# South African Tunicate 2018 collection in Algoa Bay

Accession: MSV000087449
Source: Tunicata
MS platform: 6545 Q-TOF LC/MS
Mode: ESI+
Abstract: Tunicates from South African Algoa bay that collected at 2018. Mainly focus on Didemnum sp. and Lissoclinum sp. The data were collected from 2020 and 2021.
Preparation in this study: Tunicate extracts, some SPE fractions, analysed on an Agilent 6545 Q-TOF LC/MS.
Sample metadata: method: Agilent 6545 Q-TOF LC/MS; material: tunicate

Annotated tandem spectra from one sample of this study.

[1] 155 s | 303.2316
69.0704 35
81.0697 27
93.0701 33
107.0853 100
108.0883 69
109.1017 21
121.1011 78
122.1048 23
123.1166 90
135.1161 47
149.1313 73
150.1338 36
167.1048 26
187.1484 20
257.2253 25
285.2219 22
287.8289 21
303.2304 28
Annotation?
The ion is C20H31O2+. Likely class: Prenol lipids.
Chance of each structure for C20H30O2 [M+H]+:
- C=CC1(C)C=C2CCC3C(C)(C(=O)O)CCCC3(C)C2CC1 (17%)
- (5xi,9xi,13alpha)-Pimara-7,15-dien-18-oic acid, C=CC1(C)CCC2C(=CCC3C(C)(C(=O)O)CCCC23C)C1 (9%)
- something else (74%)
Peak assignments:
- m/z 69.0704 C5H9+
- m/z 81.0697 C6H9+
- m/z 93.0701 C7H9+
- m/z 107.0853 C8H11+
- m/z 109.1017 C8H13+
- m/z 121.1011 C9H13+
- m/z 123.1166 C9H15+
- m/z 135.1161 C10H15+
- m/z 187.1484 C14H19+
- m/z 257.2253 C19H29+ (CH2O2 lost)
- m/z 285.2219 C20H29O+ (H2O lost)
- m/z 303.2304 precursor

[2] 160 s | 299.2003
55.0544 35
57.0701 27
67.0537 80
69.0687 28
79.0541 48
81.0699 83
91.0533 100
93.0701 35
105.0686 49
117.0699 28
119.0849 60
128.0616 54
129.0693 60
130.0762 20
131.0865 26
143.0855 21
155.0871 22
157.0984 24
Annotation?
The ion is C20H27O2+.
Peak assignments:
- m/z 55.0544 C4H7+
- m/z 57.0701 C4H9+
- m/z 67.0537 C5H7+
- m/z 79.0541 C6H7+
- m/z 81.0699 C6H9+
- m/z 91.0533 C7H7+
- m/z 93.0701 C7H9+
- m/z 117.0699 C9H9+
- m/z 119.0849 C9H11+
- m/z 128.0616 C10H8+•
- m/z 129.0693 C10H9+
- m/z 143.0855 C11H11+

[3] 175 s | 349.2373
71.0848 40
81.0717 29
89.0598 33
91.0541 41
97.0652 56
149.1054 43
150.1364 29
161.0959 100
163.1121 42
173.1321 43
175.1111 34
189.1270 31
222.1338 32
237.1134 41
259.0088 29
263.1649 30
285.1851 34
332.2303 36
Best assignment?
The ion is C21H33O4+.
Peak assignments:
- m/z 71.0848 C5H11+
- m/z 91.0541 C7H7+
- m/z 97.0652 C6H9O+
- m/z 161.0959 C11H13O+
- m/z 163.1121 C11H15O+
- m/z 173.1321 C13H17+
- m/z 175.1111 C12H15O+
- m/z 189.1270 C13H17O+
- m/z 263.1649 C16H23O3+ (C5H10O lost)
- m/z 285.1851 C19H25O2+ (C2H8O2 lost)

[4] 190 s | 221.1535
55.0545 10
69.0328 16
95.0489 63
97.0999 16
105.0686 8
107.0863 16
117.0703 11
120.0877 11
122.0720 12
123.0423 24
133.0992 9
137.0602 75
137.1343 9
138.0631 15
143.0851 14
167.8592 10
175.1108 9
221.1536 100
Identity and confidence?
The ion is C14H21O2+.
Chance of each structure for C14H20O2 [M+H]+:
- 2-(6-methylheptan-2-yl)cyclohexa-2,5-diene-1,4-dione, CC(C)CCCC(C)C1=CC(=O)C=CC1=O (13%)
- 1-(3-hexoxyphenyl)ethanone, CCCCCCOc1cccc(C(C)=O)c1 (5%)
- something else (82%)
Peak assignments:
- m/z 55.0545 C4H7+
- m/z 69.0328 C4H5O+
- m/z 95.0489 C6H7O+
- m/z 107.0863 C8H11+
- m/z 117.0703 C9H9+
- m/z 122.0720 C8H10O+•
- m/z 137.0602 C8H9O2+ (C6H12 lost)
- m/z 143.0851 C11H11+ (C3H10O2 lost)
- m/z 175.1108 C12H15O+ (C2H6O lost)
- m/z 221.1536 precursor

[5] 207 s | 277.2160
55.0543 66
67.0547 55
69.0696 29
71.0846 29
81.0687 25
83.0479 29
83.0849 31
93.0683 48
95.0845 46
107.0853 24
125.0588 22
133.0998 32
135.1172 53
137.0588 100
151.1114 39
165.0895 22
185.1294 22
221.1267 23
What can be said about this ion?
The ion is C18H29O2+.
Peak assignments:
- m/z 55.0543 C4H7+
- m/z 67.0547 C5H7+
- m/z 69.0696 C5H9+
- m/z 71.0846 C5H11+
- m/z 83.0849 C6H11+
- m/z 95.0845 C7H11+
- m/z 107.0853 C8H11+
- m/z 125.0588 C7H9O2+
- m/z 135.1172 C10H15+
- m/z 137.0588 C8H9O2+
- m/z 151.1114 C10H15O+

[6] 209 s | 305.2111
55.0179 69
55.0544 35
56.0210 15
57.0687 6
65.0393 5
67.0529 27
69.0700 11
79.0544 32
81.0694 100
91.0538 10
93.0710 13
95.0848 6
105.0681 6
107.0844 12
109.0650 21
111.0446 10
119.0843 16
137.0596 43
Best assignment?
The ion is C19H29O3+.
Peak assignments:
- m/z 55.0179 C3H3O+
- m/z 55.0544 C4H7+
- m/z 65.0393 C5H5+
- m/z 69.0700 C5H9+
- m/z 79.0544 C6H7+
- m/z 81.0694 C6H9+
- m/z 91.0538 C7H7+
- m/z 95.0848 C7H11+
- m/z 109.0650 C7H9O+
- m/z 111.0446 C6H7O2+
- m/z 137.0596 C8H9O2+

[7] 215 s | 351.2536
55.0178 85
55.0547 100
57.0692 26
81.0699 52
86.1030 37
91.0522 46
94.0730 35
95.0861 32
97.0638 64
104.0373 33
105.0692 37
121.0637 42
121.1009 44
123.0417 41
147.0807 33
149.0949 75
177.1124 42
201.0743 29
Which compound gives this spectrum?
The ion is C21H35O4+.
Peak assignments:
- m/z 55.0178 C3H3O+
- m/z 55.0547 C4H7+
- m/z 57.0692 C4H9+
- m/z 81.0699 C6H9+
- m/z 95.0861 C7H11+
- m/z 97.0638 C6H9O+
- m/z 105.0692 C8H9+
- m/z 121.1009 C9H13+
- m/z 147.0807 C10H11O+

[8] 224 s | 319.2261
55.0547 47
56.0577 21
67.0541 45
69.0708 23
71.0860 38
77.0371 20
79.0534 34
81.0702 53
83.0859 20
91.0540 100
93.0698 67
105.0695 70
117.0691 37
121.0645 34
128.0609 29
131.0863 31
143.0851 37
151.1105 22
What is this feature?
The ion is C20H31O3+.
Peak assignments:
- m/z 55.0547 C4H7+
- m/z 67.0541 C5H7+
- m/z 69.0708 C5H9+
- m/z 71.0860 C5H11+
- m/z 79.0534 C6H7+
- m/z 81.0702 C6H9+
- m/z 83.0859 C6H11+
- m/z 91.0540 C7H7+
- m/z 93.0698 C7H9+
- m/z 105.0695 C8H9+
- m/z 117.0691 C9H9+
- m/z 121.0645 C8H9O+
- m/z 131.0863 C10H11+
- m/z 143.0851 C11H11+

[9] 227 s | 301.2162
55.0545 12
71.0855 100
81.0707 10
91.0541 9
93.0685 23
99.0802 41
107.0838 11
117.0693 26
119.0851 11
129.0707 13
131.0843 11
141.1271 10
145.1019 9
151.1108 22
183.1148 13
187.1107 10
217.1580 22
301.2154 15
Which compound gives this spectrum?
The ion is C20H29O2+.
Peak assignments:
- m/z 55.0545 C4H7+
- m/z 71.0855 C5H11+
- m/z 81.0707 C6H9+
- m/z 91.0541 C7H7+
- m/z 99.0802 C6H11O+
- m/z 117.0693 C9H9+
- m/z 119.0851 C9H11+
- m/z 129.0707 C10H9+
- m/z 141.1271 C9H17O+
- m/z 145.1019 C11H13+
- m/z 151.1108 C10H15O+
- m/z 187.1107 C13H15O+
- m/z 217.1580 C15H21O+ (C5H8O lost)
- m/z 301.2154 precursor

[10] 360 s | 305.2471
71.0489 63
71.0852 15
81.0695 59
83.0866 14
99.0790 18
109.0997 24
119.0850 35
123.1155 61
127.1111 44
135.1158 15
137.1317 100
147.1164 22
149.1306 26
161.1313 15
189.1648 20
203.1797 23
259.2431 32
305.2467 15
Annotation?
The ion is C20H33O2+.
Chance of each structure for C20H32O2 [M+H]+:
- C=C1CCC2C(C)(C)CCCC2(C)C1CCC(C)=COC=O (10%)
- something else (90%)
Peak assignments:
- m/z 71.0489 C4H7O+
- m/z 71.0852 C5H11+
- m/z 81.0695 C6H9+
- m/z 119.0850 C9H11+
- m/z 127.1111 C8H15O+
- m/z 135.1158 C10H15+
- m/z 137.1317 C10H17+
- m/z 147.1164 C11H15+
- m/z 203.1797 C15H23+
- m/z 259.2431 C19H31+ (CH2O2 lost)
- m/z 305.2467 precursor

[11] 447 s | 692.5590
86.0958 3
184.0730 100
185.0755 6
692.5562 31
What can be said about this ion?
Level 3: PC O-30:0 | C38H78NO7P | [M+H]+.
Peak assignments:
- m/z 184.0730 C5H15NO4P+
- m/z 692.5562 precursor

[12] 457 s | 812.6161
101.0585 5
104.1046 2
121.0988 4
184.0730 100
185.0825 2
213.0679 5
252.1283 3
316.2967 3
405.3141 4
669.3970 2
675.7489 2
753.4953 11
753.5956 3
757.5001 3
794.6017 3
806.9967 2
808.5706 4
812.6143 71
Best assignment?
Level 3: PC 38:3 | C46H86NO8P | [M+H]+. Only the total of carbons and double bonds is known.
Peak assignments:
- m/z 184.0730 C5H15NO4P+
- m/z 213.0679 C10H14O3P+
- m/z 812.6143 precursor

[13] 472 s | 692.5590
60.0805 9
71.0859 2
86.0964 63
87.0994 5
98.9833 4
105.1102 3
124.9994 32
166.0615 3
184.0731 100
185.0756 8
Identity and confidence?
Lipid: PC O-30:0 (C38H78NO7P, [M+H]+).
Peak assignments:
- m/z 60.0805 C3H10N+
- m/z 86.0964 C5H12N+
- m/z 124.9994 C2H6O4P+
- m/z 184.0731 C5H15NO4P+

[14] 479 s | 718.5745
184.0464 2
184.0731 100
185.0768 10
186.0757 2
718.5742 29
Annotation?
ether phosphatidylcholine; PC O-32:1; C40H80NO7P; [M+H]+. Sum composition; the individual chains are not resolved.
Peak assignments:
- m/z 184.0731 C5H15NO4P+
- m/z 718.5742 precursor

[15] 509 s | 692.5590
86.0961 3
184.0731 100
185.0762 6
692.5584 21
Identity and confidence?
Likely formula C38H78NO7P ([M+H]+, ion C38H79NO7P+). Likely class: Glycerophospholipids.
Peak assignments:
- m/z 184.0731 C5H15NO4P+
- m/z 692.5584 precursor

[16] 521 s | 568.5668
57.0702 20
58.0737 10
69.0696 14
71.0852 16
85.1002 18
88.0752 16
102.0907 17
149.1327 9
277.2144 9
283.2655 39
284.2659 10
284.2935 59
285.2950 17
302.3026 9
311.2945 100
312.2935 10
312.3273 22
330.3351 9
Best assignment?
The ion is C36H74NO3+. Likely class: Fatty Acyls.
Peak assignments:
- m/z 57.0702 C4H9+
- m/z 69.0696 C5H9+
- m/z 71.0852 C5H11+
- m/z 85.1002 C6H13+
- m/z 149.1327 C11H17+
- m/z 284.2935 C18H38NO+
- m/z 311.2945 C20H39O2+
- m/z 312.3273 C20H42NO+
- m/z 330.3351 C20H44NO2+

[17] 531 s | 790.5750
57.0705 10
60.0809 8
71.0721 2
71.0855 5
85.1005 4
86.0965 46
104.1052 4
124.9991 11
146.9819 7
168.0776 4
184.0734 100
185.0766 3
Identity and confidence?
[M+H]+ of PC O-38:7, C46H80NO7P.
Peak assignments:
- m/z 57.0705 C4H9+
- m/z 60.0809 C3H10N+
- m/z 71.0855 C5H11+
- m/z 85.1005 C6H13+
- m/z 86.0965 C5H12N+
- m/z 124.9991 C2H6O4P+
- m/z 184.0734 C5H15NO4P+

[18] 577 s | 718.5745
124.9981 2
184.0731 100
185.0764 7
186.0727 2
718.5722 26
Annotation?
ether phosphatidylcholine; PC O-32:1; C40H80NO7P; [M+H]+. Sum composition; the individual chains are not resolved.
Peak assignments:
- m/z 184.0731 C5H15NO4P+
- m/z 718.5722 precursor
